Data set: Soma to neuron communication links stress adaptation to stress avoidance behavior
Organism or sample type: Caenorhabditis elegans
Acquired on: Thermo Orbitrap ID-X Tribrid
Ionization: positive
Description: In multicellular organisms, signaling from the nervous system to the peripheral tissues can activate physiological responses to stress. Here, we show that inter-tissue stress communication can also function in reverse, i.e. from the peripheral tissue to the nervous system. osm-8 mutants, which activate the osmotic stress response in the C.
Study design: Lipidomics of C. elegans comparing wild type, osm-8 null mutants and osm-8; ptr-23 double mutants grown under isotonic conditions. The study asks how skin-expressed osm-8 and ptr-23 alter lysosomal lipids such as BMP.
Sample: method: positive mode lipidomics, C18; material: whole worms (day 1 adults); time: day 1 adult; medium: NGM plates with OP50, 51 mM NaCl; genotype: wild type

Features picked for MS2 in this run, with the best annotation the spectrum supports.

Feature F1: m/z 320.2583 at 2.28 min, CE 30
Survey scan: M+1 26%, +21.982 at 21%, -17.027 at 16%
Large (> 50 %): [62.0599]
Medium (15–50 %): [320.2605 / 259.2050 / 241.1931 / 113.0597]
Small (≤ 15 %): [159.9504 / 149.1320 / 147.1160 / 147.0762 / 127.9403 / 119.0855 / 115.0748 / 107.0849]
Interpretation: N-acylethanolamine; NAE 18:4; C20H33NO2; [M+H]+.
Peaks:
62.0599 = C2H8NO+
107.0849 = C8H11+
113.0597 = C6H9O2+
115.0748 = C6H11O2+
119.0855 = C9H11+
147.1160 = C11H15+
149.1320 = C11H17+
259.2050 = C18H27O+
320.2605 = precursor

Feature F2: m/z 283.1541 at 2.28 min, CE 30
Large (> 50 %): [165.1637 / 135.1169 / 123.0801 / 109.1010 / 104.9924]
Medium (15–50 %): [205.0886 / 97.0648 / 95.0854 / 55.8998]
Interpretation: Ion formula C15H23O5+; adduct and structure open. (p = 0.95).
Peaks:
95.0854 = C7H11+
97.0648 = C6H9O+
109.1010 = C8H13+
123.0801 = C8H11O+
135.1169 = C10H15+
165.1637 = C12H21+

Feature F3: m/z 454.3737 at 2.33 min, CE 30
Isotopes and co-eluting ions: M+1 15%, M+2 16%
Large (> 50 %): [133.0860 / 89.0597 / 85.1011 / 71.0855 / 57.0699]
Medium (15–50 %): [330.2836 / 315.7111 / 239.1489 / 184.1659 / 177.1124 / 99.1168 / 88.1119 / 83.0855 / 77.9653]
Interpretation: Ion formula C23H52NO7+; adduct and structure open. Likely class: Organooxygen compounds. (p = 0.99).
Peaks:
57.0699 = C4H9+
71.0855 = C5H11+
83.0855 = C6H11+
85.1011 = C6H13+
89.0597 = C4H9O2+
99.1168 = C7H15+
133.0860 = C6H13O3+
177.1124 = C8H17O4+
239.1489 = C10H23O6+

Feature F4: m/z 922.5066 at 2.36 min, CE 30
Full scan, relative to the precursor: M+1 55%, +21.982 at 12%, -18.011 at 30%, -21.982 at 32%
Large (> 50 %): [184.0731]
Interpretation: No confident match or formula.

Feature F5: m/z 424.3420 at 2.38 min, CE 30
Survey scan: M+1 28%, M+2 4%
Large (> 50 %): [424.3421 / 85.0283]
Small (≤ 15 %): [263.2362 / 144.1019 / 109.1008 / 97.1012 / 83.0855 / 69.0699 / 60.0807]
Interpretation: Ion formula C25H46NO4+; adduct and structure open. Likely class: Fatty Acyls. (p = 1.00).
Peaks:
60.0807 = C3H10N+
69.0699 = C5H9+
83.0855 = C6H11+
85.0283 = C4H5O2+
97.1012 = C7H13+
109.1008 = C8H13+
144.1019 = C7H14NO2+
424.3421 = precursor

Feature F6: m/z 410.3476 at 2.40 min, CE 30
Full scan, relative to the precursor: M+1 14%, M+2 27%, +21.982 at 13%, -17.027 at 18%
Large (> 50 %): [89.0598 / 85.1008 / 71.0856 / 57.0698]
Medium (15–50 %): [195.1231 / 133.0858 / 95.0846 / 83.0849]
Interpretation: Ion C21H48NO6+, likely [M+NH4]+ of C21H44O6; structure open. Likely class: Organooxygen compounds. (p = 0.97).
Peaks:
57.0698 = C4H9+
71.0856 = C5H11+
83.0849 = C6H11+
85.1008 = C6H13+
95.0846 = C7H11+
195.1231 = C8H19O5+
Ranked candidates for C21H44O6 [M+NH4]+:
CCCCCCCCCCOCC(C)OCCOCCOCCOCCO (in silico): 0.09
CCCCCCCCCCOCCCOCCOCCOCCOCCO (in silico): 0.05
other: 0.86

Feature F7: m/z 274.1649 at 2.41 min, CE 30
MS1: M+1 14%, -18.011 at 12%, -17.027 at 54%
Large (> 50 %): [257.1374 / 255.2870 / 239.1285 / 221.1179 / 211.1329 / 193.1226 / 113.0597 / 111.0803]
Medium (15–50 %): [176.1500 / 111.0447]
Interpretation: Ion C13H24NO5+, likely [M+NH4]+ of C13H20O5; structure open. (p = 0.94).
Peaks:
111.0447 = C6H7O2+
111.0803 = C7H11O+
113.0597 = C6H9O2+
193.1226 = C12H17O2+
211.1329 = C12H19O3+
257.1374 = C13H21O5+

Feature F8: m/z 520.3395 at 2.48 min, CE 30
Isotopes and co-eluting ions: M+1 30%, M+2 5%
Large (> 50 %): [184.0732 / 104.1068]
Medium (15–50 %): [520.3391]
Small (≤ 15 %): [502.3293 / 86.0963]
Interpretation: LPC 18:2, C26H50NO7P, [M+H]+; lysophosphatidylcholine by its class-specific fragments.
Peaks:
86.0963 = C5H12N+
104.1068 = C5H14NO+
184.0732 = C5H15NO4P+
502.3293 = C26H49NO6P+
520.3391 = precursor

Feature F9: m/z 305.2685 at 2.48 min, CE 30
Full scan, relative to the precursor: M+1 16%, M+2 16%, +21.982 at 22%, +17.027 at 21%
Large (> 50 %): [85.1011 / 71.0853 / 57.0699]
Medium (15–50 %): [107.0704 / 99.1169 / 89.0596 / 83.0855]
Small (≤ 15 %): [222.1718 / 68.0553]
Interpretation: Ion C17H37O4+, likely [M+H]+ of C17H36O4; structure open. Likely class: Organooxygen compounds. (p = 0.98).
Peaks:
57.0699 = C4H9+
71.0853 = C5H11+
83.0855 = C6H11+
85.1011 = C6H13+
99.1169 = C7H15+
107.0704 = C4H11O3+
Ranked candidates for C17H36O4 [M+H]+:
2-[2-(2-undecoxyethoxy)ethoxy]ethanol, CCCCCCCCCCCOCCOCCOCCO: 0.17
2-[2-[2-(8-methyldecoxy)ethoxy]ethoxy]ethanol, CCC(C)CCCCCCCOCCOCCOCCO: 0.13
other: 0.70

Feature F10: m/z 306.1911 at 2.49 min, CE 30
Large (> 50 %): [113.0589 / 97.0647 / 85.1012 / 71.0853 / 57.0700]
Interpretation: Ion formula C14H28NO6+; adduct and structure open. (p = 0.99).
Peaks:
57.0700 = C4H9+
71.0853 = C5H11+
85.1012 = C6H13+
97.0647 = C6H9O+
113.0589 = C6H9O2+

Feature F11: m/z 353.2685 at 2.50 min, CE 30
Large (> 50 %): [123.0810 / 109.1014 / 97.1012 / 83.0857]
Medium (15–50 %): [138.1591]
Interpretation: Ion formula C21H37O4+; adduct and structure open. (p = 0.93).
Peaks:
83.0857 = C6H11+
97.1012 = C7H13+
109.1014 = C8H13+
123.0810 = C8H11O+
Ranked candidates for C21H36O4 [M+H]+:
CCC=CC(CC)CC(C)CC1(CC)C=C(CC)C(CC(=O)O)OO1: 0.37
CCC=CC(CC)CC(C)CC1(CC)CC(C=CC(=O)O)(CC)OO1: 0.06
other: 0.57

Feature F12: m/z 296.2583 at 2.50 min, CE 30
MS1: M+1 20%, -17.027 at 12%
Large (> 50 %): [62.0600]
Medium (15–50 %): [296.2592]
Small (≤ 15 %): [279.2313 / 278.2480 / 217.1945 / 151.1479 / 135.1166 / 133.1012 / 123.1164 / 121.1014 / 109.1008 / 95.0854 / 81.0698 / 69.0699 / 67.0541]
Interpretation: Fragments are those of a N-acylethanolamine. Mass fits NAE 16:2, C18H33NO2, as [M+H]+.
Peaks:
62.0600 = C2H8NO+
81.0698 = C6H9+
95.0854 = C7H11+
109.1008 = C8H13+
123.1164 = C9H15+
217.1945 = C16H25+
278.2480 = C18H32NO+
279.2313 = C18H31O2+
296.2592 = precursor

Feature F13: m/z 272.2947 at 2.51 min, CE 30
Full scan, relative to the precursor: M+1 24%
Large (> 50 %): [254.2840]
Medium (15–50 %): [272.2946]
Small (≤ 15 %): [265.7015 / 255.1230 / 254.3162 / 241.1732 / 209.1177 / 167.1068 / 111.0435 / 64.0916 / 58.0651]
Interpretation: Ion C17H38NO+, likely [M+H]+ of C17H37NO; structure open. (p = 0.96).
Peaks:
58.0651 = C3H8N+
254.2840 = C17H36N+
272.2946 = precursor

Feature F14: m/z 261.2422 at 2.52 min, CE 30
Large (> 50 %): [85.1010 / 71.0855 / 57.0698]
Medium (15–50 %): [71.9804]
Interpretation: Ion C15H33O3+, likely [M+H]+ of C15H32O3; structure open. (p = 0.97).
Peaks:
57.0698 = C4H9+
71.0855 = C5H11+
85.1010 = C6H13+

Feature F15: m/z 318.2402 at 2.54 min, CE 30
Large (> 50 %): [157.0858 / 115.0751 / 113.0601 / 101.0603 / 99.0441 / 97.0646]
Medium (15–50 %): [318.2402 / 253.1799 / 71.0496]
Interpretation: Ion formula C18H33NNaO2+; adduct and structure open. This ion alone may not settle the call. (p = 0.93).
Peaks:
71.0496 = C4H7O+
97.0646 = C6H9O+
99.0441 = C5H7O2+
101.0603 = C5H9O2+
113.0601 = C6H9O2+
115.0751 = C6H11O2+
318.2402 = precursor

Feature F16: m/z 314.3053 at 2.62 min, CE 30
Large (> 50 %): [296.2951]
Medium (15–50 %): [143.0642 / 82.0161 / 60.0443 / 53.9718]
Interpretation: Ion formula C19H40NO2+; adduct and structure open. (p = 0.98).
Peaks:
60.0443 = C2H6NO+
296.2951 = C19H38NO+

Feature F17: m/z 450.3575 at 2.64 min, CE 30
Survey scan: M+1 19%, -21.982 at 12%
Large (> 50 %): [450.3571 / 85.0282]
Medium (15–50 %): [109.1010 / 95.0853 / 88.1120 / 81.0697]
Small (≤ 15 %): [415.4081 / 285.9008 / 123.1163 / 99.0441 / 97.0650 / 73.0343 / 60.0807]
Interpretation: Ion formula C27H48NO4+; adduct and structure open. Likely class: Fatty Acyls. (p = 1.00).
Peaks:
60.0807 = C3H10N+
81.0697 = C6H9+
85.0282 = C4H5O2+
88.1120 = C5H14N+
95.0853 = C7H11+
97.0650 = C6H9O+
99.0441 = C5H7O2+
109.1010 = C8H13+
123.1163 = C9H15+
450.3571 = precursor

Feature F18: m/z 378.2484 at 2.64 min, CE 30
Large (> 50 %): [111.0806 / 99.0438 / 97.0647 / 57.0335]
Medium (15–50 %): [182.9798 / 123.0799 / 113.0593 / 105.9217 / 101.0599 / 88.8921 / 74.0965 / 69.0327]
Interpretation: Ion formula C18H36NO7+; adduct and structure open. (p = 0.96).
Peaks:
57.0335 = C3H5O+
69.0327 = C4H5O+
74.0965 = C4H12N+
97.0647 = C6H9O+
99.0438 = C5H7O2+
101.0599 = C5H9O2+
111.0806 = C7H11O+
113.0593 = C6H9O2+
123.0799 = C8H11O+

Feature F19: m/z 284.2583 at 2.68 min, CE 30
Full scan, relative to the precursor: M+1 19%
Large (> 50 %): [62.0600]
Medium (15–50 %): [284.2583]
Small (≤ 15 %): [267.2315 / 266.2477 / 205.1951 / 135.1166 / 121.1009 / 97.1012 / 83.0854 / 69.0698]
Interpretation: NAE 15:1, C17H33NO2, [M+H]+; N-acylethanolamine by its class-specific fragments.
Peaks:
62.0600 = C2H8NO+
83.0854 = C6H11+
205.1951 = C15H25+
266.2477 = C17H32NO+
267.2315 = C17H31O2+
284.2583 = precursor

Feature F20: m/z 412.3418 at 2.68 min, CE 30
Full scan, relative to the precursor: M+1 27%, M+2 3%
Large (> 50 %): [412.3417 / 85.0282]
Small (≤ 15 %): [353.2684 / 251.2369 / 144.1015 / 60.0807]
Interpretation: Level 3: CAR 17:1 | C24H45NO4 | [M+H]+.
Peaks:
60.0807 = C3H10N+
85.0282 = C4H5O2+
144.1015 = C7H14NO2+
353.2684 = C21H37O4+
412.3417 = precursor

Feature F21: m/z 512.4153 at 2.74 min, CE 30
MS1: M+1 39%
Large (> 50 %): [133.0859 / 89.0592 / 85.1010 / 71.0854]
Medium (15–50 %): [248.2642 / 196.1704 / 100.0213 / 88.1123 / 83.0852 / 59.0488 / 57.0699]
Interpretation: Ion formula C26H58NO8+; adduct and structure open. Likely class: Organooxygen compounds. (p = 1.00).
Peaks:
57.0699 = C4H9+
59.0488 = C3H7O+
71.0854 = C5H11+
83.0852 = C6H11+
85.1010 = C6H13+
89.0592 = C4H9O2+
133.0859 = C6H13O3+

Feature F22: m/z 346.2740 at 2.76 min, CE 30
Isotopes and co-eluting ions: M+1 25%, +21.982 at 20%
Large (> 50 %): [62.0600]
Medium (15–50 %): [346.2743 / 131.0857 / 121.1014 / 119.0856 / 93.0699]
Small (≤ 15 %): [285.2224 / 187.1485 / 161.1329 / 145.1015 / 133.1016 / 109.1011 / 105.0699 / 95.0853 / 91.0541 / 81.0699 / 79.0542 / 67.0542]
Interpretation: [M+H]+ of NAE 20:5, C22H35NO2 (rule-based lipid annotation).
Peaks:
62.0600 = C2H8NO+
67.0542 = C5H7+
79.0542 = C6H7+
81.0699 = C6H9+
91.0541 = C7H7+
93.0699 = C7H9+
95.0853 = C7H11+
105.0699 = C8H9+
109.1011 = C8H13+
119.0856 = C9H11+
121.1014 = C9H13+
131.0857 = C10H11+
133.1016 = C10H13+
145.1015 = C11H13+
161.1329 = C12H17+
187.1485 = C14H19+
346.2743 = precursor

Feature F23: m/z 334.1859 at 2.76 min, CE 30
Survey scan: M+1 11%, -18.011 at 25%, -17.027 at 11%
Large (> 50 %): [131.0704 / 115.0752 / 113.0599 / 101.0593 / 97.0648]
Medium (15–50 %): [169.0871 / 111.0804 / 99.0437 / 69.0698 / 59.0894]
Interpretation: Ion formula C15H28NO7+; adduct and structure open. (p = 0.97).
Peaks:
69.0698 = C5H9+
97.0648 = C6H9O+
99.0437 = C5H7O2+
101.0593 = C5H9O2+
111.0804 = C7H11O+
113.0599 = C6H9O2+
115.0752 = C6H11O2+
131.0704 = C6H11O3+

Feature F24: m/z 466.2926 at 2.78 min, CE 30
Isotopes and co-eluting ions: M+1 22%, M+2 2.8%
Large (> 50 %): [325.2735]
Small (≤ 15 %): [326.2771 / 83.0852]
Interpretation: Lipid: LPE 17:1 (C22H44NO7P, [M+H]+).
Peaks:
325.2735 = C20H37O3+

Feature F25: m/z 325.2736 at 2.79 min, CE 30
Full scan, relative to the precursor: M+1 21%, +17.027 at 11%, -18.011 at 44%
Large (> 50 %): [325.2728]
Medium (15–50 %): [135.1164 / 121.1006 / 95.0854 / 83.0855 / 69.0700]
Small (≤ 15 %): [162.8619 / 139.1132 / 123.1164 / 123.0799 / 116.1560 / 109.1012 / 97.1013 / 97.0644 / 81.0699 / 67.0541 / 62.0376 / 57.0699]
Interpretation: Ion formula C20H37O3+; adduct and structure open. (p = 1.00) May be an in-source fragment of F24.
Peaks:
57.0699 = C4H9+
67.0541 = C5H7+
69.0700 = C5H9+
81.0699 = C6H9+
83.0855 = C6H11+
95.0854 = C7H11+
97.0644 = C6H9O+
97.1013 = C7H13+
109.1012 = C8H13+
121.1006 = C9H13+
123.0799 = C8H11O+
123.1164 = C9H15+
135.1164 = C10H15+
325.2728 = precursor

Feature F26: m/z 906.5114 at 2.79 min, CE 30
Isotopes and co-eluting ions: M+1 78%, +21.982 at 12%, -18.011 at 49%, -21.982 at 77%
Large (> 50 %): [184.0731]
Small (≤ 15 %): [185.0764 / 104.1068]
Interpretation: No confident match or formula.

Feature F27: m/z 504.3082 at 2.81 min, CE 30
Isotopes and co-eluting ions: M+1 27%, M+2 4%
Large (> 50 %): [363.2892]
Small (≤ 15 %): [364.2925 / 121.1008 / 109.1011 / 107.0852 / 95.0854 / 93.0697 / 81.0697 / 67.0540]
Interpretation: lysophosphatidylethanolamine; LPE 20:3; C25H46NO7P; [M+H]+.
Peaks:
67.0540 = C5H7+
81.0697 = C6H9+
93.0697 = C7H9+
95.0854 = C7H11+
109.1011 = C8H13+
121.1008 = C9H13+
363.2892 = C23H39O3+

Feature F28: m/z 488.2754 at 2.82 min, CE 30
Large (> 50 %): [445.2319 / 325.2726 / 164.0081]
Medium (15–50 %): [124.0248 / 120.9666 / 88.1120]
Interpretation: Ion C22H44NNaO7P+, likely [M+Na]+ of C22H44NO7P; structure open. Likely class: Glycerophospholipids. (p = 0.99).
Peaks:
88.1120 = C5H14N+
164.0081 = C2H8NNaO4P+
325.2726 = C20H37O3+
445.2319 = C20H39NaO7P+

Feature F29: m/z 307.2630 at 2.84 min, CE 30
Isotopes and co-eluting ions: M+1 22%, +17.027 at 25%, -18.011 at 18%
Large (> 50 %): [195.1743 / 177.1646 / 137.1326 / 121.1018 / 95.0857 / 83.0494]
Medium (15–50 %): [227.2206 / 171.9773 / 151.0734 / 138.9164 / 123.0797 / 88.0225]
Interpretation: Ion formula C20H35O2+; adduct and structure open. Likely class: Prenol lipids. (p = 0.97).
Peaks:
83.0494 = C5H7O+
95.0857 = C7H11+
121.1018 = C9H13+
123.0797 = C8H11O+
137.1326 = C10H17+
195.1743 = C13H23O+
